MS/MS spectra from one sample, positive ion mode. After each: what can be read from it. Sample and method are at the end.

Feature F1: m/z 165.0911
53.0392 38
55.0550 212 C4H7+
57.0341 56 C3H5O+
67.0548 88 C5H7+ (C5H6O2 lost)
68.0499 34
69.0705 171 C5H9+ (C5H4O2 lost)
71.0498 49 C4H7O+ (C6H6O lost)
79.0548 999 C6H7+ (C4H6O2 lost)
81.0340 49 C5H5O+ (C5H8O lost)
81.0704 152 C6H9+ (C4H4O2 lost)
83.0495 305 C5H7O+ (C5H6O lost)
83.0859 40 C6H11+ (C4H2O2 lost)
85.0654 39
91.0547 67 C7H7+ (C3H6O2 lost)
93.0702 334 C7H9+ (C3H4O2 lost)
95.0495 163 C6H7O+ (C4H6O lost)
95.0859 74 C7H11+ (C3H2O2 lost)
97.0287 41 C5H5O2+ (C5H8 lost)
97.0649 169 C6H9O+ (C4H4O lost)
105.0699 37
107.0494 81 C7H7O+ (C3H6O lost)
107.0858 293 C8H11+ (C2H2O2 lost)
109.0651 47 C7H9O+ (C3H4O lost)
111.0445 67 C6H7O2+ (C4H6 lost)
111.0805 45 C7H11O+ (C3H2O lost)
121.0287 59 C7H5O2+ (C3H8 lost)
121.0649 152 C8H9O+ (C2H4O lost)
121.1012 141 C9H13+ (CO2 lost)
123.0445 44 C7H7O2+ (C3H6 lost)
123.0802 42 C8H11O+ (C2H2O lost)
125.0822 149
125.0962 38
139.0757 56 C8H11O2+ (C2H2 lost)
149.0233 601
149.0960 150
149.1323 79
Identity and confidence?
Ion formula C10H13O2+; adduct and structure open. Estimated probability 0.99. RT = 7 s

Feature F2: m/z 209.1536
55.0550 54 C4H7+
57.0706 157 C4H9+
63.9896 33
67.0550 41 C5H7+
69.0705 146 C5H9+
79.0552 66 C6H7+
81.0705 139 C6H9+
89.0600 39
91.0542 47 C7H7+
93.0701 45 C7H9+
95.0496 39 C6H7O+
95.0859 66 C7H11+
107.0859 73 C8H11+
121.1011 70 C9H13+ (C4H8O2 lost)
153.0910 41 C9H13O2+ (C4H8 lost)
209.1537 999 C13H21O2+ (precursor)
Which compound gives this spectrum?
Ion formula C13H21O2+; adduct and structure open. Estimated probability 0.99. RT = 13 s

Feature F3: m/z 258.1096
55.9351 51
60.0815 58 C3H10N+
69.0705 48
72.9377 52
86.0969 251 C5H12N+
97.0289 115
104.1073 999 C5H14NO+
112.0394 95
112.0508 211
115.9644 116
125.0001 249 C2H6O4P+
132.9581 42
143.0579 62
157.9926 55
174.9914 52
184.0736 118 C5H15NO4P+ (C3H6O2 lost)
212.1279 98
216.9617 36
234.9514 48
258.1092 273 C8H21NO6P+ (precursor)
Which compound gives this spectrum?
[M+H]+ of C8H20NO6P. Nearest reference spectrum Glycero-3-phosphocholine, C[N+](C)(C)CCOP(=O)([O-])OCC(O)CO; the fit is partial, so an isomer is as likely. (Glycerophospholipids). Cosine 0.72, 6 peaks. RT = 30 s

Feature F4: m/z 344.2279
56.0501 40
70.0656 186
74.0607 121
83.0609 53
84.0449 241
86.0970 441
87.0448 39
89.0601 999 C4H9O2+
112.0870 56
133.0860 538 C6H13O3+
143.1179 46
168.0774 33
177.1119 184 C8H17O4+
327.2007 549 C14H31O8+ (NH3 lost)
335.2065 278
Which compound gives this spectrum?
Ion formula C14H34NO8+; adduct and structure open. Likely class: Organooxygen compounds. Estimated probability 1.00. RT = 166 s

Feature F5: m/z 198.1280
53.9399 84
86.9736 33
91.0547 999 C7H7+
126.9556 148
133.9502 69
144.9661 87
151.9605 31
156.9647 66
174.9855 217
181.1012 46 C14H13+ (NH3 lost)
198.1283 99 C14H16N+ (precursor)
What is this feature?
Ion formula C14H16N+; adduct and structure open. Likely class: Benzene and substituted derivatives. Estimated probability 1.00. RT = 207 s

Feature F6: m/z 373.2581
69.0704 980 C5H9+
73.0653 133 C4H9O+
79.0547 233 C6H7+
81.0707 184 C6H9+
97.0651 84 C6H9O+
107.0859 361 C8H11+
115.0755 999 C6H11O2+
135.1012 104 C6H15O3+
195.1442 53
231.1584 130
355.2606 453
What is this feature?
Likely formula C20H36O6 ([M+H]+, ion C20H37O6+). Likely class: Fatty Acyls. Estimated probability 0.91. RT = 308 s

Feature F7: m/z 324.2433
121.0887 12
122.0968 6
150.1276 40 C10H16N+
175.1229 186 C11H15N2+
280.1804 194 C18H22N3+ (C3H8 lost)
294.1950 26
324.2430 999 C21H30N3+ (precursor)
Best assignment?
Ion formula C21H30N3+; adduct and structure open. Likely class: Benzene and substituted derivatives. Estimated probability 0.91. RT = 336 s

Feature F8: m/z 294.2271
57.0706 181 C4H9+
59.0498 999 C3H7O+
87.0444 93 C4H7O2+
115.1120 197 C7H15O+
115.9647 94
173.1541 81 C10H21O2+
179.9838 42
Annotation?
Likely formula C14H28O5 ([M+NH4]+, ion C14H32NO5+). Estimated probability 0.95. RT = 373 s

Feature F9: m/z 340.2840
55.0550 112 C4H7+
57.0707 44 C4H9+
60.0451 218 C2H6NO+
67.0548 112 C5H7+
67.0835 28
68.9357 24
69.0705 124 C5H9+
81.0707 93 C6H9+
83.0860 121 C6H11+
95.0856 102 C7H11+
97.1016 41 C7H13+
109.1009 31 C8H13+
142.1594 95 C9H20N+
154.1227 41 C9H16NO+
280.2638 328 C18H34NO+ (C2H4O2 lost)
298.2742 318 C18H36NO2+ (C2H2O lost)
340.2843 999 C20H38NO3+ (precursor)
What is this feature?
Ion formula C20H38NO3+; adduct and structure open. Estimated probability 1.00. RT = 460 s

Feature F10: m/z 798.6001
60.0815 61 C3H10N+
71.0736 38
86.0969 314 C5H12N+
98.9845 35
124.9999 205 C2H6O4P+
184.0733 999 C5H15NO4P+
Which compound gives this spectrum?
Ion formula C45H85NO8P+; adduct and structure open. Likely class: Glycerophospholipids. Estimated probability 0.99. RT = 541 s

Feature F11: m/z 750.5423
55.0551 70 C4H7+
57.0342 314 C3H5O+
57.0706 999 C4H9+
60.0814 46 C3H10N+
67.0549 242 C5H7+
69.0707 56 C5H9+
71.0861 832 C5H11+
79.0548 133 C6H7+
81.0706 254 C6H9+
85.1016 470 C6H13+
86.0969 225 C5H12N+
91.0545 310 C7H7+
93.0704 160 C7H9+
95.0860 139 C7H11+
98.9848 67 H4O4P+
105.0704 69 C8H9+
107.0862 37
117.0698 44 C9H9+
119.0858 78 C9H11+
121.1017 37
124.9999 234 C2H6O4P+
129.0703 45 C10H9+
131.0863 57 C10H11+
133.1014 60 C10H13+
145.1013 40
146.9817 62
157.1011 40 C12H13+
184.0734 843 C5H15NO4P+
281.2852 40 C19H37O+
311.2379 40 C22H31O+
361.2748 70 C23H37O3+
386.2755 62
387.2847 187
390.2758 46
505.7365 41
609.5231 981
Best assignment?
Ion formula C43H77NO7P+; adduct and structure open. Likely class: Glycerophospholipids. Estimated probability 0.96. RT = 561 s

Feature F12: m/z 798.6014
60.0815 56 C3H10N+
71.0735 51
86.0969 310 C5H12N+
124.9999 203 C2H6O4P+
184.0733 999 C5H15NO4P+
Best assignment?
Ion formula C45H85NO8P+; adduct and structure open. Likely class: Glycerophospholipids. Estimated probability 0.99. RT = 564 s

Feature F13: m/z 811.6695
60.0815 59 C3H10N+
71.0736 37
86.0969 319 C5H12N+
98.9845 39
125.0000 230 C2H6O4P+
184.0734 999 C5H15NO4P+
185.0769 73
What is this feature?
Lipid: SM 42:3;O2 (C47H91N2O6P, [M+H]+). Only the total of carbons and double bonds is known. RT = 726 s

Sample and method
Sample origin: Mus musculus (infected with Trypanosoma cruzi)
Acquired on: Q Exactive
Latitude and longitude as deposited: 35.19 N, 97.44 W
Material: blood plasma
Treatment: vehicle
Health: acute Chagas disease
Extract: methanol (100%)
Method: polar C18, positive mode, Q Exactive
Title: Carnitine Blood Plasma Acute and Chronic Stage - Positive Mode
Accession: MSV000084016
